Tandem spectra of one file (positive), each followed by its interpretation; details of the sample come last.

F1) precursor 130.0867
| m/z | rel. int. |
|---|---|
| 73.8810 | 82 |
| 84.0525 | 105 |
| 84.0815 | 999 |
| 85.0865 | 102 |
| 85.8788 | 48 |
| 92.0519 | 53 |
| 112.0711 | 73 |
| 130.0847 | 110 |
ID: C6H12NO2+; most likely C6H11NO2 as [M+H]+. No structure assigned. RT = 0.3 min.
Peak assignments: 130.0847 = C6H12NO2+ (precursor); 84.0815 = C5H10N+ (CH2O2 lost)
Ranked candidates for C6H11NO2 [M+H]+: 0.14 Pipecolic acid, O=C(O)C1CCCCN1; 0.86 not listed

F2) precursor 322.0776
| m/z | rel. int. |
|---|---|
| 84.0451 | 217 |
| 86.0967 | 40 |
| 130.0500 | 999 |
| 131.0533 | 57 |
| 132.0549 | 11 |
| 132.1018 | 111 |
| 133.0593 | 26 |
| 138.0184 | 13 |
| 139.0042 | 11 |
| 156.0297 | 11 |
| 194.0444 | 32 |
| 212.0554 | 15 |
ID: C11H16NO10+; most likely C11H15NO10 as [M+H]+. No structure assigned. Class: Carboxylic acids and derivatives. RT = 0.5 min.
Peak assignments: 130.0500 = C5H8NO3+; 86.0967 = C5H12N+; 84.0451 = C4H6NO+
Ranked candidates for C11H15NO10 [M+H]+: 0.35 O=C(O)CCC(NC(=O)CC(O)(CC(=O)O)C(=O)O)C(=O)O; 0.11 O=C(O)CCC(NC(=O)C(O)(CC(=O)O)CC(=O)O)C(=O)O; 0.09 NC(CCC(=O)OC(=O)CC(O)(CC(=O)O)C(=O)O)C(=O)O; 0.08 NC(CCC(=O)OC(CC(=O)O)(CC(=O)O)C(=O)O)C(=O)O; 0.07 NC(CCC(=O)OC(C(=O)O)C(CC(=O)O)C(=O)O)C(=O)O; 0.30 not listed

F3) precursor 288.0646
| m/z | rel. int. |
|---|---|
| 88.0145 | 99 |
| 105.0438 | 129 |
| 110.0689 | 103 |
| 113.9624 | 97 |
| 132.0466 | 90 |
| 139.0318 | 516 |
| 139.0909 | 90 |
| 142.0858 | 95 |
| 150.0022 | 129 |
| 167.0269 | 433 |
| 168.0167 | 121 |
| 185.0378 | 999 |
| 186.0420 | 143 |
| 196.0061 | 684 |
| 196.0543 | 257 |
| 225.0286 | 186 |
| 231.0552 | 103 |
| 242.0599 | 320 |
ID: C10H14N3O5S+; most likely C10H13N3O5S as [M+H]+. No structure assigned. Class: Carboxylic acids and derivatives. RT = 0.9 min.
Peak assignments: 242.0599 = C9H12N3O3S+ (CH2O2 lost); 231.0552 = C9H13NO4S+•; 196.0543 = C8H10N3OS+ (C2H4O4 lost); 196.0061 = C8H6NO3S+ (C2H8N2O2 lost); 185.0378 = C7H9N2O2S+; 168.0167 = C6H4N2O4+•; 167.0269 = C7H7N2OS+; 142.0858 = C7H12NO2+; 139.0318 = C6H7N2S+; 132.0466 = C5H10NOS+; 105.0438 = C6H5N2+
Ranked candidates for C10H13N3O5S [M+H]+: 0.18 NC(CCc1nc(C(=O)NCC(=O)O)cs1)C(=O)O; 0.82 not listed

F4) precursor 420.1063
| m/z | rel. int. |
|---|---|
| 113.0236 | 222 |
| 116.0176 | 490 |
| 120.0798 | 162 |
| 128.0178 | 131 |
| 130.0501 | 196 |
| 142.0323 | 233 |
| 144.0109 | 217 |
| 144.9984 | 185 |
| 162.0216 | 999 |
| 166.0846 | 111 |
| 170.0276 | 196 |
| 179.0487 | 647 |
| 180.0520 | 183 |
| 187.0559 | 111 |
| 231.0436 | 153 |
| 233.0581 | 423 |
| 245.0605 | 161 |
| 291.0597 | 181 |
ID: C15H22N3O9S+; most likely C15H21N3O9S as [M+H]+. No structure assigned. RT = 1.3 min.
Peak assignments: 291.0597 = C13H11N2O6+; 233.0581 = C8H13N2O4S+; 231.0436 = C8H11N2O4S+; 187.0559 = C3H11N2O7+; 170.0276 = C7H8NO2S+; 162.0216 = C5H8NO3S+; 144.9984 = CH5O8+; 144.0109 = C5H6NO2S+; 142.0323 = C6H8NOS+; 130.0501 = C5H8NO3+; 128.0178 = CH6NO6+; 120.0798 = C8H10N+; 113.0236 = C5H5O3+

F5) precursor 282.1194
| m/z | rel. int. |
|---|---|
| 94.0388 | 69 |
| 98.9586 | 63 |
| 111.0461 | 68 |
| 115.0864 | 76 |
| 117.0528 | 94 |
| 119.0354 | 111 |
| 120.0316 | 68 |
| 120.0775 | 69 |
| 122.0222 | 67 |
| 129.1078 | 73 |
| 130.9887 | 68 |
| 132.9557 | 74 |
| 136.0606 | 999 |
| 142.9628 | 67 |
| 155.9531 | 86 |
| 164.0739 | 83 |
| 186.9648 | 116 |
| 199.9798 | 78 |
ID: C11H16N5O4+; most likely C11H15N5O4 as [M+H]+. No structure assigned. RT = 1.9 min.
Peak assignments: 120.0775 = C3H10N3O2+; 119.0354 = C5H3N4+; 115.0864 = C5H11N2O+; 94.0388 = C4H4N3+
Ranked candidates for C11H15N5O4 [M+H]+: 0.10 3'-O-Methyladenosine, COC1C(CO)OC(n2cnc3c(N)ncnc32)C1O; 0.04 CC1(O)C(CO)OC(n2cnc3c(N)ncnc32)C1O; 0.86 not listed

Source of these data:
Organism: Solanum tuberosum
MS platform: maXis Impact
Study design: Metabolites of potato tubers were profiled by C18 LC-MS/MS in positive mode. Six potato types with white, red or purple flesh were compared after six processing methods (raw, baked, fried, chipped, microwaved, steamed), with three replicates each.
Treatment: Microwaved
Material: potato tuber
Method: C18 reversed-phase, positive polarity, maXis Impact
Flesh color: White
Strain: Atlantic
Data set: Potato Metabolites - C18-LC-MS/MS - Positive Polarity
Tags: Potato metabolites
